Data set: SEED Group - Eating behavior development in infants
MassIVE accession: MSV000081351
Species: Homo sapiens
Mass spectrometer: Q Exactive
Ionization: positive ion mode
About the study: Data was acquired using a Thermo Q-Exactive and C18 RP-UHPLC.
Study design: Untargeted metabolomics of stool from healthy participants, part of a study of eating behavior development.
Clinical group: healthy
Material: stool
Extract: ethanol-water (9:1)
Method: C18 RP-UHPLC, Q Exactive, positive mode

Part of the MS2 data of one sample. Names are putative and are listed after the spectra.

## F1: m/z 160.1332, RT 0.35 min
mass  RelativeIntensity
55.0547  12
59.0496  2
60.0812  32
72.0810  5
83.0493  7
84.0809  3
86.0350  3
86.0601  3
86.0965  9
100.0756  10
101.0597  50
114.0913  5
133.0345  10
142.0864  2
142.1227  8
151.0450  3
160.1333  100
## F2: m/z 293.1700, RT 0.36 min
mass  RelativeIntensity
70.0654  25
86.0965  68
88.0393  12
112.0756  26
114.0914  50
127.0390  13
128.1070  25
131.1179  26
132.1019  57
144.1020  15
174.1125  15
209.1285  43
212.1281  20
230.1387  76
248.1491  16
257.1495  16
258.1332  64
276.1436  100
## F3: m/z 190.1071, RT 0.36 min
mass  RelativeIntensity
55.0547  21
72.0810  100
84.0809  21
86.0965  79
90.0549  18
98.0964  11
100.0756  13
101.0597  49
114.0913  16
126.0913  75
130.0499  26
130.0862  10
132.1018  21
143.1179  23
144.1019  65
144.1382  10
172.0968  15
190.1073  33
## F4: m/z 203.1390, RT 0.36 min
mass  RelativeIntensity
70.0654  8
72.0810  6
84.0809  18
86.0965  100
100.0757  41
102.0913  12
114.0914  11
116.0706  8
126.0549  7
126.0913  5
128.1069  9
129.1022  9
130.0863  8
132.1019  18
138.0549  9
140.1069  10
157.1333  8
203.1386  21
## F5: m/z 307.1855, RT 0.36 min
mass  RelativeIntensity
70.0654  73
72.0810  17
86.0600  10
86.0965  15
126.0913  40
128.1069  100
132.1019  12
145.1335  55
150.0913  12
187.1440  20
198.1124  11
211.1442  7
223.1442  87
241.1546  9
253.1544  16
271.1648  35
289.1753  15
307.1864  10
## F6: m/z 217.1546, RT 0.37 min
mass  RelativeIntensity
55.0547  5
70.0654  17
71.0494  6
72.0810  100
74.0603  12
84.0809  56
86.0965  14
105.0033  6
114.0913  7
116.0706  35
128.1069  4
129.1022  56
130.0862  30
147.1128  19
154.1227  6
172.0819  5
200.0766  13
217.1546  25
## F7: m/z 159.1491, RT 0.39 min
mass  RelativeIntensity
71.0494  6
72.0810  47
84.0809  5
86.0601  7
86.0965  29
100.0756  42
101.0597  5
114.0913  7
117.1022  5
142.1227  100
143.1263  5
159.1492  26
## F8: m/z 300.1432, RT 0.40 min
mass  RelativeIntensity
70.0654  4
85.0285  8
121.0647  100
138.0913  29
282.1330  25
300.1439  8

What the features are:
F1 (160.1332): Composition C8H18NO2+; not identified further. Class: Carboxylic acids and derivatives. Estimated probability 1.00.
Peak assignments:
160.1333 C8H18NO2+ (precursor)
142.1227 C8H16NO+ loss of H2O
114.0913 C6H12NO+ loss of C2H6O
101.0597 C5H9O2+ loss of C3H9N
100.0756 C5H10NO+ loss of C3H8O
86.0965 C5H12N+ loss of C3H6O2
86.0601 C4H8NO+ loss of C4H10O
84.0809 C5H10N+ loss of C3H8O2
83.0493 C5H7O+ loss of C3H11NO
72.0810 C4H10N+ loss of C4H8O2
60.0812 C3H10N+
59.0496 C3H7O+
55.0547 C4H7+
F2 (293.1700): Composition C12H25N2O6+; not identified further.
Peak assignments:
276.1436 C12H22NO6+ loss of NH3
258.1332 C12H20NO5+ loss of H2O + NH3
257.1495 C12H21N2O4+ loss of 2 H2O
248.1491 C11H22NO5+ loss of CH3NO
230.1387 C11H20NO4+ loss of CH5NO2
212.1281 C11H18NO3+ loss of CH7NO3
209.1285 C11H17N2O2+ loss of CH8O4
174.1125 C8H16NO3+
144.1020 C7H14NO2+
132.1019 C6H14NO2+
131.1179 C6H15N2O+
128.1070 C7H14NO+
127.0390 C6H7O3+
114.0914 C6H12NO+
112.0756 C6H10NO+
88.0393 C3H6NO2+
86.0965 C5H12N+
70.0654 C4H8N+
F3 (190.1071): Composition C8H16NO4+; not identified further. Class: Carboxylic acids and derivatives.
Peak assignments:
190.1073 C8H16NO4+ (precursor)
172.0968 C8H14NO3+ loss of H2O
144.1019 C7H14NO2+ loss of CH2O2
132.1018 C6H14NO2+ loss of C2H2O2
130.0862 C6H12NO2+ loss of C2H4O2
130.0499 C5H8NO3+ loss of C3H8O
126.0913 C7H12NO+ loss of CH2O2 + H2O
114.0913 C6H12NO+ loss of C2H4O3
101.0597 C5H9O2+ loss of C3H7NO2
100.0756 C5H10NO+ loss of C3H6O3
98.0964 C6H12N+ loss of C2H4O4
90.0549 C3H8NO2+
86.0965 C5H12N+
84.0809 C5H10N+
72.0810 C4H10N+
55.0547 C4H7+
F4 (203.1390): Ion C9H19N2O3+, likely [M+H]+ of C9H18N2O3; structure open.
Peak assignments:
203.1386 C9H19N2O3+ (precursor)
157.1333 C8H17N2O+ loss of CH2O2
140.1069 C8H14NO+ loss of CH5NO2
132.1019 C6H14NO2+ loss of C3H5NO
130.0863 C6H12NO2+ loss of C3H7NO
129.1022 C6H13N2O+ loss of C3H6O2
128.1069 C7H14NO+ loss of C2H5NO2
126.0913 C7H12NO+ loss of C2H7NO2
126.0549 C6H8NO2+ loss of C3H11NO
116.0706 C5H10NO2+ loss of C4H9NO
114.0914 C6H12NO+ loss of C3H7NO2
102.0913 C5H12NO+
100.0757 C5H10NO+
86.0965 C5H12N+
84.0809 C5H10N+
72.0810 C4H10N+
70.0654 C4H8N+
F5 (307.1855): Ion C13H27N2O6+, likely [M+H]+ of C13H26N2O6; structure open. Class: Organooxygen compounds.
Peak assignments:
307.1864 C13H27N2O6+ (precursor)
289.1753 C13H25N2O5+ loss of H2O
271.1648 C13H23N2O4+ loss of 2 H2O
253.1544 C13H21N2O3+ loss of 3 H2O
241.1546 C12H21N2O3+ loss of CH6O3
223.1442 C12H19N2O2+ loss of CH8O4
211.1442 C11H19N2O2+ loss of C2H8O4
198.1124 C10H16NO3+
187.1440 C9H19N2O2+
150.0913 C9H12NO+
145.1335 C7H17N2O+
132.1019 C6H14NO2+
128.1069 C7H14NO+
126.0913 C7H12NO+
86.0965 C5H12N+
86.0600 C4H8NO+
72.0810 C4H10N+
70.0654 C4H8N+
Candidates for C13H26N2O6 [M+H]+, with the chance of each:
CC(=O)NCCCCCNCC(=O)C(O)C(O)C(O)CO (in silico), p=0.22
none of these, p=0.78
F6 (217.1546): Ion C10H21N2O3+, likely [M+H]+ of C10H20N2O3; structure open. Class: Carboxylic acids and derivatives. Estimated probability 0.94.
Peak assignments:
217.1546 C10H21N2O3+ (precursor)
154.1227 C9H16NO+ loss of CH5NO2
147.1128 C6H15N2O2+ loss of C4H6O
130.0862 C6H12NO2+ loss of C4H9NO
129.1022 C6H13N2O+ loss of C4H8O2
128.1069 C7H14NO+ loss of C3H7NO2
116.0706 C5H10NO2+
114.0913 C6H12NO+
86.0965 C5H12N+
84.0809 C5H10N+
74.0603 C3H8NO+
72.0810 C4H10N+
71.0494 C4H7O+
70.0654 C4H8N+
55.0547 C4H7+
F7 (159.1491): Ion C8H19N2O+, likely [M+H]+ of C8H18N2O; structure open. Class: Carboximidic acids and derivatives.
Peak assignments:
159.1492 C8H19N2O+ (precursor)
142.1227 C8H16NO+ loss of NH3
117.1022 C5H13N2O+ loss of C3H6
114.0913 C6H12NO+ loss of C2H7N
100.0756 C5H10NO+ loss of C3H9N
86.0965 C5H12N+ loss of C3H7NO
86.0601 C4H8NO+ loss of C4H11N
84.0809 C5H10N+ loss of C3H9NO
72.0810 C4H10N+ loss of C4H9NO
71.0494 C4H7O+ loss of C4H12N2
Candidates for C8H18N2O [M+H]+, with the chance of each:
CCC=C(O)NCCCCN (in silico), p=0.12
none of these, p=0.88
F8 (300.1432): Ion C14H22NO6+, likely [M+H]+ of C14H21NO6; structure open.
Peak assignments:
300.1439 C14H22NO6+ (precursor)
282.1330 C14H20NO5+ loss of H2O
138.0913 C8H12NO+
121.0647 C8H9O+
85.0285 C4H5O2+
70.0654 C4H8N+
Candidates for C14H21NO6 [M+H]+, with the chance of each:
NCCc1ccc(OC2OC(CO)C(O)C(O)C2O)cc1 (in silico), p=0.15
none of these, p=0.85
